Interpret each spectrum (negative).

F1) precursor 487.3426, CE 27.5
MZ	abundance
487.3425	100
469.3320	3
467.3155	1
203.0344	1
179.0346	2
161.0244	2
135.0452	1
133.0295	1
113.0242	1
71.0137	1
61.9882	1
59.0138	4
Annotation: The ion is C30H47O5-.
Peak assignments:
59.0138 C2H3O2-
71.0137 C3H3O2-
113.0242 C5H5O3-
133.0295 C8H5O2-
135.0452 C8H7O2-
161.0244 C9H5O3-
179.0346 C9H7O4-
469.3320 C30H45O4- (H2O lost)
487.3425 C30H47O5- (precursor)

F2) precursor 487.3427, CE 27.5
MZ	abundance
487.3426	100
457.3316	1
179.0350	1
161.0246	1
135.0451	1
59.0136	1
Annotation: The ion is C30H47O5-.
Peak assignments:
59.0136 C2H3O2-
135.0451 C8H7O2-
161.0246 C9H5O3-
179.0350 C9H7O4-
487.3426 C30H47O5- (precursor)

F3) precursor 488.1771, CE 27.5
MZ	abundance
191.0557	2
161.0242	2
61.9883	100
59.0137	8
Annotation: No confident match or formula.

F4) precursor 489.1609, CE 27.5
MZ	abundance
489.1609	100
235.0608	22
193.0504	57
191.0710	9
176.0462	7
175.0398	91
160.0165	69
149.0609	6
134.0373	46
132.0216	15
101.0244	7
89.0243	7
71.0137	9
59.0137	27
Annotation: Likely formula C21H30O13 ([M-H]-, ion C21H29O13-).
Ranked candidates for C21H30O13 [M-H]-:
COc1cc(C=CC(=O)OCC2OC(OCC(O)C(O)C(O)CO)C(O)C(O)C2O)ccc1O (in silico) 0.11
something else 0.89
Peak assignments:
59.0137 C2H3O2-
71.0137 C3H3O2-
89.0243 C3H5O3-
101.0244 C4H5O3-
134.0373 C8H6O2-•
149.0609 C9H9O2-
175.0398 C10H7O3-
191.0710 C11H11O3-
193.0504 C10H9O4-
235.0608 C12H11O5-
489.1609 C21H29O13- (precursor)

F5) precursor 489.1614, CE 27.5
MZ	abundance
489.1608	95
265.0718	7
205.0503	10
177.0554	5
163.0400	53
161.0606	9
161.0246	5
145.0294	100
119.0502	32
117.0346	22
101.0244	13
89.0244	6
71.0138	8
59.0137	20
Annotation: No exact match. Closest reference: Glucopyranoside, beta-L-fructofuranosyl 6-O-[(2E)-3-(4-hydroxyphenyl)-1-oxo-2-propen-1-yl]-, O=C(C=Cc1ccc(O)cc1)OCC1OC(OC2(CO)OC(CO)C(O)C2O)C(O)C(O)C1O ([M-H]- 487.1457), shifted by +2.0157 (+H2). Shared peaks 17, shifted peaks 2. So [M-H]- of C21H30O13. The formula is firmer than the structure.
Peak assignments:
59.0137 C2H3O2-
71.0138 C3H3O2-
89.0244 C3H5O3-
101.0244 C4H5O3-
117.0346 C8H5O-
119.0502 C8H7O-
145.0294 C9H5O2-
161.0606 C10H9O2-
163.0400 C9H7O3-
177.0554 C10H9O3-
205.0503 C11H9O4-
265.0718 C13H13O6-
489.1608 C21H29O13- (precursor)

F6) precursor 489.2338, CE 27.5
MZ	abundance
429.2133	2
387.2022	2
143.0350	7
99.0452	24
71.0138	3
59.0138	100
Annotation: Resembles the [M-H]- spectrum of Geranyl 6-O-alpha-L-arabinofuranosyl-beta-D-glucopyranoside (CC(C)=CCCC(C)=CCOC1OC(COC2OC(CO)C(O)C2O)C(O)C(O)C1O, m/z 447.2236); the precursor differs by +C2H2O. 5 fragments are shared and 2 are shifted. So [M-H]- of C23H38O11. Treat the relationship as a lead only.
Peak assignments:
59.0138 C2H3O2-
71.0138 C3H3O2-
99.0452 C5H7O2-
143.0350 C6H7O4-

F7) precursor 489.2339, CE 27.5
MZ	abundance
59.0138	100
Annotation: The ion is C23H37O11-.
Peak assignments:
59.0138 C2H3O2-

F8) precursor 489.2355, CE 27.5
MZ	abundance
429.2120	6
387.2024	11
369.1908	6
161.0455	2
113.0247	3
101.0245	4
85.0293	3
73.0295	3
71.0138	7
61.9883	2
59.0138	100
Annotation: The ion is C23H37O11-.
Peak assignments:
59.0138 C2H3O2-
71.0138 C3H3O2-
101.0245 C4H5O3-
387.2024 C19H31O8- (C4H6O3 lost)

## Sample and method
Source given for the study: Forsythia viridissima
Mass spectrometer: Q Exactive
Title: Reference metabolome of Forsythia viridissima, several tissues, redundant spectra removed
